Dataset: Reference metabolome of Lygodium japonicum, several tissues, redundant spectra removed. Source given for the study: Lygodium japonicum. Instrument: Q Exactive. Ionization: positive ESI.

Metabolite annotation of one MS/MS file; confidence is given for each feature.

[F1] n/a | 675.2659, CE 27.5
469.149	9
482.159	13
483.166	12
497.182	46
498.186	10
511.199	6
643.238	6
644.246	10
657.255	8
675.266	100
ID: Unknown.

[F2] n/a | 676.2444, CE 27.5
69.034	22	C4H5O+
137.060	100	C8H9O2+
147.044	29	C9H7O2+
161.060	36	C10H9O2+
162.068	49	C10H10O2+•
166.086	35	C9H12NO2+
297.076	27	C17H13O5+
299.091	25	C17H15O5+
317.102	24	C17H17O6+
329.102	39	C18H17O6+
ID: Tentative composition C29H42NO17+. Estimated probability 0.60.

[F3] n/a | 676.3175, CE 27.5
79.055	46	C6H7+
91.055	61	C7H7+
105.070	49	C8H9+
117.070	40	C9H9+
135.080	48	C9H11O+
255.123	100	C13H19O5+
271.118	38	C13H19O6+
283.154	37	C15H23O5+
299.149	80	C15H23O6+
479.227	95	C25H35O9+
ID: C31H50NO15+; most likely C31H46O15 as [M+NH4]+. No structure assigned. Estimated probability 0.96.

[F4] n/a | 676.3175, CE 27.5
79.055	50	C6H7+
91.055	70	C7H7+
105.070	47	C8H9+
117.070	47	C9H9+
135.081	52	C9H11O+
255.123	100	C13H19O5+
271.118	36	C13H19O6+
283.154	40	C15H23O5+
299.149	84	C15H23O6+
479.227	98	C25H35O9+
ID: C31H50NO15+; most likely C31H46O15 as [M+NH4]+. No structure assigned. Estimated probability 0.96.

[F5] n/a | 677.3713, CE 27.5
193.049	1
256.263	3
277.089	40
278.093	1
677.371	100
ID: Unknown.

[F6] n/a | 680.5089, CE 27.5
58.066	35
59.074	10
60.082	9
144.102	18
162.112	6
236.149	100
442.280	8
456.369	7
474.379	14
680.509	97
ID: Unassigned.

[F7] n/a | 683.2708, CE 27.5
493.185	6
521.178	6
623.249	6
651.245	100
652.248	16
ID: Unknown.

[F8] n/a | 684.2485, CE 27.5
69.034	25	C4H5O+
85.029	15	C4H5O2+
97.029	18	C5H5O2+
115.039	19	C5H7O3+
133.050	16	C5H9O4+
137.060	100	C8H9O2+
307.096	15	C19H15O4+
325.107	34
343.117	35	C19H19O6+
355.117	15
ID: C31H42NO16+; most likely C31H38O16 as [M+NH4]+. No structure assigned. Estimated probability 0.99.

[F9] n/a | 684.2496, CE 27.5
69.034	16	C4H5O+
97.029	11	C5H5O2+
133.050	11	C5H9O4+
137.060	17	C8H9O2+
233.060	12	C16H9O2+
265.086	27	C17H13O3+
293.081	23	C18H13O4+
307.097	24	C19H15O4+
325.107	100	C19H17O5+
343.118	49	C19H19O6+
ID: C31H42NO16+; most likely C31H38O16 as [M+NH4]+. No structure assigned. Estimated probability 0.96.

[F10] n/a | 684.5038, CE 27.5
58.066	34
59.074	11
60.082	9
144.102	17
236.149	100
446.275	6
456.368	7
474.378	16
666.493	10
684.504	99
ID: Not annotated.

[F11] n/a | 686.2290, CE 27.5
69.034	7	C4H5O+
91.054	5	C7H7+
97.029	5	C5H5O2+
119.049	17	C8H7O+
135.044	12	C8H7O2+
145.029	9	C9H5O2+
147.044	100	C9H7O2+
163.039	78	C9H7O3+
309.097	14	C15H17O7+
325.092	11	C15H17O8+
ID: C30H40NO17+; most likely C30H36O17 as [M+NH4]+. No structure assigned. Estimated probability 0.98.

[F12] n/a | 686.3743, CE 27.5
67.055	25	C5H7+
79.055	46	C6H7+
81.071	27	C6H9+
91.055	28	C7H7+
93.070	37	C7H9+
105.070	24	C8H9+
147.117	19	C11H15+
281.175	47	C16H25O4+
283.154	38	C15H23O5+
489.285	100	C28H41O7+
ID: C34H56NO13+; most likely C34H52O13 as [M+NH4]+. No structure assigned. Estimated probability 0.91.

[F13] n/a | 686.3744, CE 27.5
67.055	31	C5H7+
79.055	52	C6H7+
81.071	28	C6H9+
91.055	35	C7H7+
93.070	52	C7H9+
105.070	26	C8H9+
147.117	20	C11H15+
281.175	45	C16H25O4+
283.154	39	C15H23O5+
489.285	100	C28H41O7+
ID: C34H56NO13+; most likely C34H52O13 as [M+NH4]+. No structure assigned. Estimated probability 0.91.

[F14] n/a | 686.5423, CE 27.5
57.071	38	C4H9+
58.066	10
71.086	37	C5H11+
73.066	9	C4H9O+
85.102	19	C6H13+
89.060	100	C4H9O2+
97.102	9	C7H13+
133.086	47	C6H13O3+
177.112	17	C8H17O4+
236.149	29	C10H22NO5+
ID: The ion is C35H76NO11+. Class: Organooxygen compounds. Estimated probability 0.99.

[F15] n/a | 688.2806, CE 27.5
69.034	13	C4H5O+
129.070	13	C10H9+
131.049	17	C9H7O+
137.060	100	C8H9O2+
175.075	39	C11H11O2+
187.075	52	C12H11O2+
189.091	24	C12H13O2+
311.128	20	C19H19O4+
323.127	18
341.138	37	C20H21O5+
ID: C31H46NO16+; most likely C31H42O16 as [M+NH4]+. No structure assigned. Class: Lignan glycosides. Estimated probability 0.99.

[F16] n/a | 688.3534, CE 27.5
55.055	12	C4H7+
79.055	16	C6H7+
81.071	12	C6H9+
91.055	10	C7H7+
93.070	20	C7H9+
107.086	10	C8H11+
145.101	12	C11H13+
163.112	19	C11H15O+
283.154	100	C15H23O5+
491.264	43	C27H39O8+
ID: C33H54NO14+; most likely C33H50O14 as [M+NH4]+. No structure assigned. Estimated probability 0.94.

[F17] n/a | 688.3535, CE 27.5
55.055	10	C4H7+
79.055	14	C6H7+
81.071	13	C6H9+
93.070	18	C7H9+
107.086	9	C8H11+
135.117	9	C10H15+
145.101	12	C11H13+
163.112	19	C11H15O+
283.154	100	C15H23O5+
491.264	45	C27H39O8+
ID: C33H54NO14+; most likely C33H50O14 as [M+NH4]+. No structure assigned. Estimated probability 0.94.

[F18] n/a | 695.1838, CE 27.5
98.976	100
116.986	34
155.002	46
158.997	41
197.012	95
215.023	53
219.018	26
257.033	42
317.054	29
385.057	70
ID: No confident match or formula.

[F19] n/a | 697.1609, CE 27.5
69.034	19	C4H5O+
81.034	21	C5H5O+
85.029	18	C4H5O2+
97.029	12	C5H5O2+
99.045	7	C5H7O2+
109.029	9	C6H5O2+
127.039	17	C6H7O3+
145.050	6	C6H9O4+
147.044	26	C9H7O2+
287.055	100	C15H11O6+
ID: The ion is C30H33O19+. Class: Flavonoids. Estimated probability 1.00.

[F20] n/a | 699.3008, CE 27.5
58.066	7	C3H8N+
236.150	19	C10H22NO5+
473.197	6
501.191	11	C30H29O7+
515.208	14	C31H31O7+
516.214	10	C29H30N3O6+
575.227	10
635.250	100	C36H35N4O7+
636.253	17
667.272	7
ID: C38H43N4O9+; most likely C38H42N4O9 as [M+H]+. No structure assigned. Class: Tetrapyrroles and derivatives. Estimated probability 0.90.
Candidates for C38H42N4O9 [M+H]+, with the chance of each: COC(=O)CCC1=C(CC(=O)OC)c2cc3[nH]c(cc4nc(cc5[nH]c(cc1n2)c(CCC(=O)OC)c5CC(=O)OC)C(C)(C)C4=O)c(C)c3C, p=9%; COC(=O)CCC1=C(CC(=O)OC)c2cc3[nH]c(cc4nc(cc5[nH]c(cc1n2)c(CCC(=O)OC)c5CC(=O)OC)C(=O)C4(C)C)c(C)c3C, p=5%; CCc1c(C)c2cc3[nH]c(cc4nc(c(C(=O)C(=O)OC)c5nc(cc1[nH]2)C(C)=C5C(=O)OC)C(CCC(=O)OC)C4C)c(C)c3CC(=O)OC (in silico), p=5%; CCc1c(C)c2cc3[nH]c(cc4nc(c(C(C(=O)OC)C(=O)OC)c5nc(cc1[nH]2)C(C)=C5C(=O)OC)C(CCC(=O)OC)C4C)c(C)c3C=O (in silico), p=4%; something else, p=77%

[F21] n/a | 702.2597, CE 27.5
69.034	13	C4H5O+
119.049	12	C8H7O+
137.060	30	C8H9O2+
147.044	14	C9H7O2+
173.060	17	C11H9O2+
201.055	100	C12H9O3+
219.065	34	C12H11O4+
325.107	47	C19H17O5+
343.118	14	C19H19O6+
355.117	33	C20H19O6+
ID: C31H44NO17+; most likely C31H40O17 as [M+NH4]+. No structure assigned. Estimated probability 0.99.

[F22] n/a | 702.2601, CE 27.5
119.050	26	C8H7O+
137.060	100	C8H9O2+
147.044	31	C9H7O2+
162.068	30	C10H10O2+•
175.075	33	C11H11O2+
201.055	72	C12H9O3+
219.065	38	C12H11O4+
325.107	39	C19H17O5+
343.118	24	C19H19O6+
355.117	33	C20H19O6+
ID: C31H44NO17+; most likely C31H40O17 as [M+NH4]+. No structure assigned. Estimated probability 0.99.

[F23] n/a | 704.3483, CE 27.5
55.055	19	C4H7+
79.055	17	C6H7+
81.071	21	C6H9+
91.055	21	C7H7+
93.070	25	C7H9+
133.101	31	C10H13+
163.112	19	C11H15O+
283.154	100	C15H23O5+
299.149	97	C15H23O6+
507.259	92	C27H39O9+
ID: C33H54NO15+; most likely C33H50O15 as [M+NH4]+. No structure assigned. Estimated probability 0.97.

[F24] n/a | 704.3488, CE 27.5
55.055	18	C4H7+
79.055	17	C6H7+
81.071	22	C6H9+
91.055	23	C7H7+
93.070	25	C7H9+
133.101	30	C10H13+
163.112	20	C11H15O+
283.154	100	C15H23O5+
299.149	89	C15H23O6+
507.259	81	C27H39O9+
ID: C33H54NO15+; most likely C33H50O15 as [M+NH4]+. No structure assigned. Estimated probability 0.97.

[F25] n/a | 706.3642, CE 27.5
67.055	13	C5H7+
79.055	16
81.071	13	C6H9+
91.055	12
93.070	18
145.101	13	C11H13+
163.112	17	C11H15O+
209.117	15	C12H17O3+
283.154	100	C15H23O5+
491.264	52	C34H34FNO+•
ID: Formula only (level 4): C43H48FN3O5, [M+H]+.

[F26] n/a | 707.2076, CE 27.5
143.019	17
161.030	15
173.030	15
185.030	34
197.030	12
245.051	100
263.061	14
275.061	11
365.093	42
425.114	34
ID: Not annotated.

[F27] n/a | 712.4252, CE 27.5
67.055	56	C5H7+
79.055	65	C6H7+
81.071	46	C6H9+
91.055	82	C7H7+
93.070	53	C7H9+
107.086	48	C8H11+
117.070	59	C9H9+
135.081	63	C9H11O+
255.123	100	C13H19O5+
335.258	78	C21H35O3+
ID: The ion is C37H62NO12+. Estimated probability 0.95.

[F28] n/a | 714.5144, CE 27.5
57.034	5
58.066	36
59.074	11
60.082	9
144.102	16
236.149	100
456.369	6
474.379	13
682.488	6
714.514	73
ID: No confident match or formula.

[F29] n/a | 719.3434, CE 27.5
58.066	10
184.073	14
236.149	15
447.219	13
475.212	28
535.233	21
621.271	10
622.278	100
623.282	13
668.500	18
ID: Not annotated.

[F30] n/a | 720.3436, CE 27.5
55.055	10	C4H7+
81.071	12	C6H9+
91.055	16	C7H7+
99.008	16	C4H3O3+
105.070	11	C8H9+
133.101	30	C10H13+
161.096	17	C11H13O+
225.112	10	C12H17O4+
299.149	100	C15H23O6+
523.254	44	C27H39O10+
ID: C33H54NO16+; most likely C33H50O16 as [M+NH4]+. No structure assigned. Estimated probability 0.99.
